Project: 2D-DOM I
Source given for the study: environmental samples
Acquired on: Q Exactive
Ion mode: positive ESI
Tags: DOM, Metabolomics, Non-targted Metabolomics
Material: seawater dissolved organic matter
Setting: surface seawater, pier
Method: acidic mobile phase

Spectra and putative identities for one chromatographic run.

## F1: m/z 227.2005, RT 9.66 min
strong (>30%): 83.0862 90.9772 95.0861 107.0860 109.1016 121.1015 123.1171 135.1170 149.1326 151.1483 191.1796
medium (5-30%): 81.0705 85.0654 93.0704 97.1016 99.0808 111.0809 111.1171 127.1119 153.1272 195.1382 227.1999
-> The ion is C14H27O2+. (p = 1.00).
Peak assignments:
227.1999 = C14H27O2+ (precursor)
191.1796 = C14H23+ (loss of 2 H2O)
153.1272 = C10H17O+ (loss of C4H10O)
151.1483 = C11H19+ (loss of C3H8O2)
149.1326 = C11H17+ (loss of C3H10O2)
127.1119 = C8H15O+ (loss of C6H12O)
123.1171 = C9H15+ (loss of C5H12O2)
121.1015 = C9H13+ (loss of C5H14O2)
111.1171 = C8H15+ (loss of C6H12O2)
111.0809 = C7H11O+ (loss of C7H16O)
109.1016 = C8H13+ (loss of C6H14O2)
107.0860 = C8H11+ (loss of C6H16O2)
99.0808 = C6H11O+ (loss of C8H16O)
97.1016 = C7H13+ (loss of C7H14O2)
95.0861 = C7H11+ (loss of C7H16O2)
93.0704 = C7H9+ (loss of C7H18O2)
85.0654 = C5H9O+ (loss of C9H18O)
83.0862 = C6H11+ (loss of C8H16O2)
81.0705 = C6H9+ (loss of C8H18O2)

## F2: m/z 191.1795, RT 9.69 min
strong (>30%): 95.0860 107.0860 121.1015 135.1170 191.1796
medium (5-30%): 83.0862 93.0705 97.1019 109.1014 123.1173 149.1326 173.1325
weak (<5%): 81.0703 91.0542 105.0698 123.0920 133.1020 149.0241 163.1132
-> The ion is C14H23+. (p = 1.00).
Peak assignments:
191.1796 = C14H23+ (precursor)
149.1326 = C11H17+ (loss of C3H6)
135.1170 = C10H15+ (loss of C4H8)
123.1173 = C9H15+ (loss of C5H8)
121.1015 = C9H13+ (loss of C5H10)
109.1014 = C8H13+ (loss of C6H10)
107.0860 = C8H11+ (loss of C6H12)
105.0698 = C8H9+ (loss of C6H14)
97.1019 = C7H13+ (loss of C7H10)
95.0860 = C7H11+ (loss of C7H12)
93.0705 = C7H9+ (loss of C7H14)
83.0862 = C6H11+ (loss of C8H12)
81.0703 = C6H9+ (loss of C8H14)

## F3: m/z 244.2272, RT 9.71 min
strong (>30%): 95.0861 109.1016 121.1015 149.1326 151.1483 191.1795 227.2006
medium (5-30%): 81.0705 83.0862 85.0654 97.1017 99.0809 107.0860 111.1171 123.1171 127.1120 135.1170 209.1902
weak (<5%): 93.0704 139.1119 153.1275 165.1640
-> The ion is C14H30NO2+. (p = 1.00).
Peak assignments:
227.2006 = C14H27O2+ (loss of NH3)
209.1902 = C14H25O+ (loss of H2O + NH3)
191.1795 = C14H23+ (loss of 2 H2O + NH3)
165.1640 = C12H21+ (loss of C2H9NO2)
151.1483 = C11H19+ (loss of C3H11NO2)
149.1326 = C11H17+ (loss of C3H13NO2)
127.1120 = C8H15O+ (loss of C6H15NO)
123.1171 = C9H15+ (loss of C5H15NO2)
121.1015 = C9H13+ (loss of C5H17NO2)
111.1171 = C8H15+ (loss of C6H15NO2)
109.1016 = C8H13+ (loss of C6H17NO2)
107.0860 = C8H11+ (loss of C6H19NO2)
99.0809 = C6H11O+ (loss of C8H19NO)
97.1017 = C7H13+ (loss of C7H17NO2)
95.0861 = C7H11+ (loss of C7H19NO2)
85.0654 = C5H9O+ (loss of C9H21NO)
83.0862 = C6H11+ (loss of C8H19NO2)
81.0705 = C6H9+ (loss of C8H21NO2)

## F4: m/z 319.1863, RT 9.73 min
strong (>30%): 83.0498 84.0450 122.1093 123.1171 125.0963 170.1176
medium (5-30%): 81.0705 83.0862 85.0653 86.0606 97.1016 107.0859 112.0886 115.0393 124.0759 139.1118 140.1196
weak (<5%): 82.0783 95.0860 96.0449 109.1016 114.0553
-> Best ion formula, uncertain: C14H27N2O6+. This ion alone may not settle the call. (p = 0.71).
Peak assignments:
170.1176 = C9H16NO2+ (loss of C5H11NO4)
139.1118 = C9H15O+ (loss of C5H12N2O5)
125.0963 = C8H13O+ (loss of C6H14N2O5)
124.0759 = C7H10NO+ (loss of C7H17NO5)
123.1171 = C9H15+ (loss of C5H12N2O6)
115.0393 = C5H7O3+
107.0859 = C8H11+
97.1016 = C7H13+
86.0606 = C4H8NO+
85.0653 = C5H9O+
84.0450 = C4H6NO+
83.0862 = C6H11+
83.0498 = C5H7O+
81.0705 = C6H9+

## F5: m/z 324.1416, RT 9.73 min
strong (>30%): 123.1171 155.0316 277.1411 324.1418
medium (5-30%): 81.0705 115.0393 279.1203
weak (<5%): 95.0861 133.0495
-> Ion C14H23NNaO6+, likely [M+Na]+ of C14H23NO6; structure open. (p = 0.97).
Peak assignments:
324.1418 = C14H23NNaO6+ (precursor)
279.1203 = C13H20NaO5+ (loss of CH3NO)
155.0316 = C5H8NaO4+ (loss of C9H15NO2)
123.1171 = C9H15+
115.0393 = C5H7O3+
81.0705 = C6H9+

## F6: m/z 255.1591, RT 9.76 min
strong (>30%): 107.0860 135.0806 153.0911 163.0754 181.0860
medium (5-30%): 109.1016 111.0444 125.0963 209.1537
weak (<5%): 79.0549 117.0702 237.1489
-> Ion C14H23O4+, likely [M+H]+ of C14H22O4; structure open. (p = 0.96).
Peak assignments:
237.1489 = C14H21O3+ (loss of H2O)
209.1537 = C13H21O2+ (loss of CH2O2)
181.0860 = C10H13O3+ (loss of C4H10O)
153.0911 = C9H13O2+ (loss of C5H10O2)
135.0806 = C9H11O+ (loss of C5H12O3)
125.0963 = C8H13O+ (loss of C6H10O3)
117.0702 = C9H9+ (loss of C5H14O4)
111.0444 = C6H7O2+ (loss of C8H16O2)
109.1016 = C8H13+ (loss of C6H10O4)
107.0860 = C8H11+ (loss of C6H12O4)

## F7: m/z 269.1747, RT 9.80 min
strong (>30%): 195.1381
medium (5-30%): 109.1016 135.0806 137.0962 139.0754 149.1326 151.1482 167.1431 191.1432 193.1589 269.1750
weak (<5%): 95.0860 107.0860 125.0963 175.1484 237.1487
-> Ion C15H25O4+, likely [M+H]+ of C15H24O4; structure open. (p = 0.91).
Peak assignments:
269.1750 = C15H25O4+ (precursor)
237.1487 = C14H21O3+ (loss of CH4O)
195.1381 = C12H19O2+ (loss of C3H6O2)
193.1589 = C13H21O+ (loss of C2H4O3)
191.1432 = C13H19O+ (loss of C2H6O3)
167.1431 = C11H19O+ (loss of C4H6O3)
151.1482 = C11H19+ (loss of C4H6O4)
149.1326 = C11H17+ (loss of C4H8O4)
139.0754 = C8H11O2+ (loss of C7H14O2)
137.0962 = C9H13O+ (loss of C6H12O3)
135.0806 = C9H11O+ (loss of C6H14O3)
125.0963 = C8H13O+ (loss of C7H12O3)
109.1016 = C8H13+ (loss of C7H12O4)
107.0860 = C8H11+ (loss of C7H14O4)
95.0860 = C7H11+ (loss of C8H14O4)

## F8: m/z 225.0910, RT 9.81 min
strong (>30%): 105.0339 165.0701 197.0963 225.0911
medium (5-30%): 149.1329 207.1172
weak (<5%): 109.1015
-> The ion is C15H13O2+. (p = 1.00).
Peak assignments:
225.0911 = C15H13O2+ (precursor)
197.0963 = C14H13O+ (loss of CO)
165.0701 = C13H9+ (loss of C2H4O2)
105.0339 = C7H5O+ (loss of C8H8O)

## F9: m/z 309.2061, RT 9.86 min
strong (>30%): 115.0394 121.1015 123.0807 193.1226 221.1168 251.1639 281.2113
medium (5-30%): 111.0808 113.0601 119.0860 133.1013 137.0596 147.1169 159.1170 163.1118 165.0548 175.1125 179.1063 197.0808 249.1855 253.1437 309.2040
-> The ion is C18H29O4+. (p = 0.99).
Peak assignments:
309.2040 = C18H29O4+ (precursor)
281.2113 = C17H29O3+ (loss of CO)
253.1437 = C14H21O4+ (loss of C4H8)
251.1639 = C15H23O3+ (loss of C3H6O)
249.1855 = C16H25O2+ (loss of C2H4O2)
221.1168 = C13H17O3+ (loss of C5H12O)
197.0808 = C10H13O4+ (loss of C8H16)
193.1226 = C12H17O2+ (loss of C6H12O2)
179.1063 = C11H15O2+ (loss of C7H14O2)
175.1125 = C12H15O+ (loss of C6H14O3)
165.0548 = C9H9O3+ (loss of C9H20O)
163.1118 = C11H15O+ (loss of C7H14O3)
159.1170 = C12H15+ (loss of C6H14O4)
147.1169 = C11H15+ (loss of C7H14O4)
137.0596 = C8H9O2+ (loss of C10H20O2)
133.1013 = C10H13+ (loss of C8H16O4)
123.0807 = C8H11O+ (loss of C10H18O3)
121.1015 = C9H13+ (loss of C9H16O4)
119.0860 = C9H11+ (loss of C9H18O4)
115.0394 = C5H7O3+ (loss of C13H22O)
113.0601 = C6H9O2+ (loss of C12H20O2)
111.0808 = C7H11O+ (loss of C11H18O3)

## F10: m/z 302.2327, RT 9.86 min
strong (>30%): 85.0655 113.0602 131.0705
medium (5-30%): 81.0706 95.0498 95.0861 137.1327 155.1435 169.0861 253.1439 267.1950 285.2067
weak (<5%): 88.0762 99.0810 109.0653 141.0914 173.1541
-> The ion is C16H32NO4+. (p = 1.00).
Peak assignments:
285.2067 = C16H29O4+ (loss of NH3)
155.1435 = C10H19O+ (loss of C6H13NO3)
141.0914 = C8H13O2+ (loss of C8H19NO2)
137.1327 = C10H17+ (loss of C6H15NO4)
131.0705 = C6H11O3+ (loss of C10H21NO)
113.0602 = C6H9O2+ (loss of C10H23NO2)
109.0653 = C7H9O+ (loss of C9H23NO3)
95.0861 = C7H11+
95.0498 = C6H7O+
85.0655 = C5H9O+
81.0706 = C6H9+

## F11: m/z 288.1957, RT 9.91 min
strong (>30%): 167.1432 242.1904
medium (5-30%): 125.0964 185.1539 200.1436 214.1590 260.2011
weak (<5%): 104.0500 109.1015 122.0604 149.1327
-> The ion is C18H26NO2+. (p = 0.99).
Peak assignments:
260.2011 = C17H26NO+ (loss of CO)
242.1904 = C17H24N+ (loss of CH2O2)
214.1590 = C15H20N+ (loss of C3H6O2)
200.1436 = C14H18N+ (loss of C4H8O2)
185.1539 = C11H21O2+ (loss of C7H5N)
167.1432 = C11H19O+ (loss of C7H7NO)
125.0964 = C8H13O+ (loss of C10H13NO)
122.0604 = C7H8NO+ (loss of C11H18O)
104.0500 = C7H6N+ (loss of C11H20O2)

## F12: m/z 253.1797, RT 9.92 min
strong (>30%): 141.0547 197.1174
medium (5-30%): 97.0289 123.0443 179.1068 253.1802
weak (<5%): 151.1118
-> Ion C15H25O3+, likely [M+H]+ of C15H24O3; structure open. (p = 0.94).
Peak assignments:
253.1802 = C15H25O3+ (precursor)
197.1174 = C11H17O3+ (loss of C4H8)
179.1068 = C11H15O2+ (loss of C4H10O)
141.0547 = C7H9O3+ (loss of C8H16)
123.0443 = C7H7O2+ (loss of C8H18O)
97.0289 = C5H5O2+ (loss of C10H20O)
Ranked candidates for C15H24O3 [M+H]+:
5,7-ditert-butyl-8-oxabicyclo[3.2.1]octane-3,6-dione, CC(C)(C)C1C(=O)C2(C(C)(C)C)CC(=O)CC1O2: 0.09
CC(C)(C)CC(=O)C=CC=CC(=O)OC(C)(C)C (in silico): 0.04
other: 0.87

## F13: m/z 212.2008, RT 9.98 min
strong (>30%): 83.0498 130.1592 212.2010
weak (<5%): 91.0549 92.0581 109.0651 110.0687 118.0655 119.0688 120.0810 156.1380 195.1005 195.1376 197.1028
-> Ion C13H26NO+, likely [M+H]+ of C13H25NO; structure open. (p = 0.99).
Peak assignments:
212.2010 = C13H26NO+ (precursor)
130.1592 = C8H20N+ (loss of C5H6O)
109.0651 = C7H9O+ (loss of C6H17N)
91.0549 = C7H7+ (loss of C6H19NO)
83.0498 = C5H7O+ (loss of C8H19N)
Ranked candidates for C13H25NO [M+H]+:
CCCCCCCCNC(=O)C=C(C)C (in silico): 0.19
N,N-dibutyl-3-methylbut-2-enamide, CCCCN(CCCC)C(=O)C=C(C)C: 0.03
other: 0.78

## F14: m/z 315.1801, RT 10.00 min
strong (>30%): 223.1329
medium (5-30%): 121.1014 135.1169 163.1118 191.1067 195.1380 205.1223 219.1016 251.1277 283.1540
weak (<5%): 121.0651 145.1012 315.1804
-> Ion C16H27O6+, likely [M+H]+ of C16H26O6; structure open. (p = 0.97).
Peak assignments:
315.1804 = C16H27O6+ (precursor)
283.1540 = C15H23O5+ (loss of CH4O)
251.1277 = C14H19O4+ (loss of C2H8O2)
223.1329 = C13H19O3+ (loss of C3H8O3)
219.1016 = C13H15O3+ (loss of C3H12O3)
205.1223 = C13H17O2+ (loss of C3H10O4)
195.1380 = C12H19O2+ (loss of C4H8O4)
163.1118 = C11H15O+ (loss of C5H12O5)
145.1012 = C11H13+ (loss of C5H14O6)
135.1169 = C10H15+ (loss of C6H12O6)
121.1014 = C9H13+ (loss of C7H14O6)
121.0651 = C8H9O+ (loss of C8H18O5)

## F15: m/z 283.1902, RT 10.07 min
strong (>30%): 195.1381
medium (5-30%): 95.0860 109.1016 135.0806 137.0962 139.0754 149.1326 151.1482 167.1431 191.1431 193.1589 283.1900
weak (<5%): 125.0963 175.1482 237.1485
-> Ion C16H27O4+, likely [M+H]+ of C16H26O4; structure open. (p = 0.95).
Peak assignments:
283.1900 = C16H27O4+ (precursor)
237.1485 = C14H21O3+ (loss of C2H6O)
195.1381 = C12H19O2+ (loss of C4H8O2)
193.1589 = C13H21O+ (loss of C3H6O3)
191.1431 = C13H19O+ (loss of C3H8O3)
167.1431 = C11H19O+ (loss of C5H8O3)
151.1482 = C11H19+ (loss of C5H8O4)
149.1326 = C11H17+ (loss of C5H10O4)
139.0754 = C8H11O2+ (loss of C8H16O2)
137.0962 = C9H13O+ (loss of C7H14O3)
135.0806 = C9H11O+ (loss of C7H16O3)
125.0963 = C8H13O+ (loss of C8H14O3)
109.1016 = C8H13+ (loss of C8H14O4)
95.0860 = C7H11+ (loss of C9H16O4)

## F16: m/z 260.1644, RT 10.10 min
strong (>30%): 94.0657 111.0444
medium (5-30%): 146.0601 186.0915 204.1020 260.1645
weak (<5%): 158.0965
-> The ion is C16H22NO2+. (p = 0.99).
Peak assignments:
260.1645 = C16H22NO2+ (precursor)
204.1020 = C12H14NO2+ (loss of C4H8)
186.0915 = C12H12NO+ (loss of C4H10O)
158.0965 = C11H12N+ (loss of C5H10O2)
146.0601 = C9H8NO+ (loss of C7H14O)
111.0444 = C6H7O2+ (loss of C10H15N)
94.0657 = C6H8N+ (loss of C10H14O2)

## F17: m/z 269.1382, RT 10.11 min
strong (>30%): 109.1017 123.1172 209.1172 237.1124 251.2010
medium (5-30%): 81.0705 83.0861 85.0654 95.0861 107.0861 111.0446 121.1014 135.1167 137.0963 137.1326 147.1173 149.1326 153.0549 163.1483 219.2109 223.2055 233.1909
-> Ion C14H21O5+, likely [M+H]+ of C14H20O5; structure open. (p = 0.95).
Peak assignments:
237.1124 = C13H17O4+ (loss of CH4O)
209.1172 = C12H17O3+ (loss of C2H4O2)
163.1483 = C12H19+ (loss of C2H2O5)
153.0549 = C8H9O3+ (loss of C6H12O2)
149.1326 = C11H17+ (loss of C3H4O5)
147.1173 = C11H15+ (loss of C3H6O5)
137.1326 = C10H17+ (loss of C4H4O5)
137.0963 = C9H13O+ (loss of C5H8O4)
135.1167 = C10H15+ (loss of C4H6O5)
123.1172 = C9H15+ (loss of C5H6O5)
121.1014 = C9H13+ (loss of C5H8O5)
111.0446 = C6H7O2+ (loss of C8H14O3)
109.1017 = C8H13+ (loss of C6H8O5)
107.0861 = C8H11+ (loss of C6H10O5)
95.0861 = C7H11+ (loss of C7H10O5)
85.0654 = C5H9O+ (loss of C9H12O4)
83.0861 = C6H11+ (loss of C8H10O5)
81.0705 = C6H9+ (loss of C8H12O5)

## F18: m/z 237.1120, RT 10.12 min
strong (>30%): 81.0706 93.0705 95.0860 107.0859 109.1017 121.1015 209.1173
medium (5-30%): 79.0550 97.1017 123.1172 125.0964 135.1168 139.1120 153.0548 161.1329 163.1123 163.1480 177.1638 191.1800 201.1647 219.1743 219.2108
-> The ion is C13H17O4+. (p = 1.00) May be an in-source fragment of F17.
Peak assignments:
209.1173 = C12H17O3+ (loss of CO)
163.1123 = C11H15O+ (loss of C2H2O3)
153.0548 = C8H9O3+ (loss of C5H8O)
139.1120 = C9H15O+ (loss of C4H2O3)
135.1168 = C10H15+ (loss of C3H2O4)
125.0964 = C8H13O+ (loss of C5H4O3)
123.1172 = C9H15+ (loss of C4H2O4)
121.1015 = C9H13+ (loss of C4H4O4)
109.1017 = C8H13+ (loss of C5H4O4)
107.0859 = C8H11+ (loss of C5H6O4)
97.1017 = C7H13+ (loss of C6H4O4)
95.0860 = C7H11+ (loss of C6H6O4)
93.0705 = C7H9+ (loss of C6H8O4)
81.0706 = C6H9+ (loss of C7H8O4)
79.0550 = C6H7+ (loss of C7H10O4)

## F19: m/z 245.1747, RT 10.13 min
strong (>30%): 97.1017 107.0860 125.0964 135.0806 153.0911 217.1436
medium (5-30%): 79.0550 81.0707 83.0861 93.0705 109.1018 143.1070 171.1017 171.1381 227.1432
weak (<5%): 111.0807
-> [M+H]+, C13H24O4, CCOC(=O)CCCCCCCC(=O)OCC, Diethyl azelate [level 2] No standard was run, so an isomer is possible.
Peak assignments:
217.1436 = C11H21O4+ (loss of C2H4)
171.1381 = C10H19O2+ (*CCCCCCCC(=O)OCC)
171.1017 = C9H15O3+ (loss of C4H10O)
143.1070 = C8H15O2+ (*CCCCCC(=O)OCC)
125.0964 = C8H13O+ (loss of C5H12O3)
111.0807 = C7H11O+ (loss of C6H14O3)
109.1018 = C8H13+ (loss of C5H12O4)
107.0860 = C8H11+ (loss of C5H14O4)
97.1017 = C7H13+ (loss of C6H12O4)
93.0705 = C7H9+ (loss of C6H16O4)
83.0861 = C6H11+ (loss of C7H14O4)
81.0707 = C6H9+ (loss of C7H16O4)

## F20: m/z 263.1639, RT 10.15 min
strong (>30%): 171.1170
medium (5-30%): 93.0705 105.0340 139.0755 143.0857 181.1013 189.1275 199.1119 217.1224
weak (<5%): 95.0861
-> The ion is C16H23O3+. (p = 1.00).
Peak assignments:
217.1224 = C14H17O2+ (loss of C2H6O)
199.1119 = C14H15O+ (loss of C2H8O2)
189.1275 = C13H17O+ (loss of C3H6O2)
181.1013 = C14H13+ (loss of C2H10O3)
171.1170 = C13H15+ (loss of C3H8O3)
143.0857 = C11H11+ (loss of C5H12O3)
139.0755 = C8H11O2+ (loss of C8H12O)
105.0340 = C7H5O+ (loss of C9H18O2)
93.0705 = C7H9+ (loss of C9H14O3)

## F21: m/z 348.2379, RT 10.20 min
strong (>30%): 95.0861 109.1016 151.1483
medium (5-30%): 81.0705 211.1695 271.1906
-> The ion is C17H34NO6+. (p = 1.00).
Peak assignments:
271.1906 = C15H27O4+ (loss of C2H7NO2)
211.1695 = C13H23O2+ (loss of C4H11NO4)
151.1483 = C11H19+ (loss of C6H15NO6)
109.1016 = C8H13+
95.0861 = C7H11+
81.0705 = C6H9+

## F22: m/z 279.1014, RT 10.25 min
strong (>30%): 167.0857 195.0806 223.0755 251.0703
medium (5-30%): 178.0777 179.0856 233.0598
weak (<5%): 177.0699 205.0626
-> The ion is C18H15O3+. (p = 1.00).
Peak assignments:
251.0703 = C16H11O3+ (loss of C2H4)
233.0598 = C16H9O2+ (loss of C2H6O)
223.0755 = C15H11O2+ (loss of C3H4O)
195.0806 = C14H11O+ (loss of C4H4O2)
179.0856 = C14H11+ (loss of C4H4O3)
167.0857 = C13H11+ (loss of C5H4O3)

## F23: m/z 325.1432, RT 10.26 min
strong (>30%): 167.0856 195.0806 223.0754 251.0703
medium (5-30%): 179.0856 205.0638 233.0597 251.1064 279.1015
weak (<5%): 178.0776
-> The ion is C20H21O4+. (p = 1.00).
Peak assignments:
279.1015 = C18H15O3+ (loss of C2H6O)
251.1064 = C17H15O2+ (loss of C3H6O2)
251.0703 = C16H11O3+ (loss of C4H10O)
223.0754 = C15H11O2+ (loss of C5H10O2)
195.0806 = C14H11O+ (loss of C6H10O3)
179.0856 = C14H11+ (loss of C6H10O4)
167.0856 = C13H11+ (loss of C7H10O4)

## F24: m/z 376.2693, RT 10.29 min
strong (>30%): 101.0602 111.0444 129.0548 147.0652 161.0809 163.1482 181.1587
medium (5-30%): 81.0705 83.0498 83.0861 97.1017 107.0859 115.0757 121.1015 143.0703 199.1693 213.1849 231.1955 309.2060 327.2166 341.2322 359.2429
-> Ion C19H38NO6+, likely [M+NH4]+ of C19H34O6; structure open. (p = 0.99).
Peak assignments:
359.2429 = C19H35O6+ (loss of NH3)
341.2322 = C19H33O5+ (loss of H2O + NH3)
327.2166 = C18H31O5+ (loss of CH7NO)
309.2060 = C18H29O4+ (loss of CH9NO2)
231.1955 = C13H27O3+ (loss of C6H11NO3)
213.1849 = C13H25O2+ (loss of C6H13NO4)
199.1693 = C12H23O2+ (loss of C7H15NO4)
181.1587 = C12H21O+ (loss of C7H17NO5)
163.1482 = C12H19+
161.0809 = C7H13O4+
147.0652 = C6H11O4+
143.0703 = C7H11O3+
129.0548 = C6H9O3+
121.1015 = C9H13+
115.0757 = C6H11O2+
111.0444 = C6H7O2+
107.0859 = C8H11+
101.0602 = C5H9O2+
97.1017 = C7H13+
83.0861 = C6H11+
83.0498 = C5H7O+
81.0705 = C6H9+

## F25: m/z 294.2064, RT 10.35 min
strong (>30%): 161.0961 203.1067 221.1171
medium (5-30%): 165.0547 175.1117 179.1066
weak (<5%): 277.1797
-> The ion is C17H28NO3+. Class: Benzene and substituted derivatives. (p = 1.00).
Peak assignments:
221.1171 = C13H17O3+ (loss of C4H11N)
179.1066 = C11H15O2+ (loss of C6H13NO)
175.1117 = C12H15O+ (loss of C5H13NO2)
165.0547 = C9H9O3+ (loss of C8H19N)
161.0961 = C11H13O+ (loss of C6H15NO2)
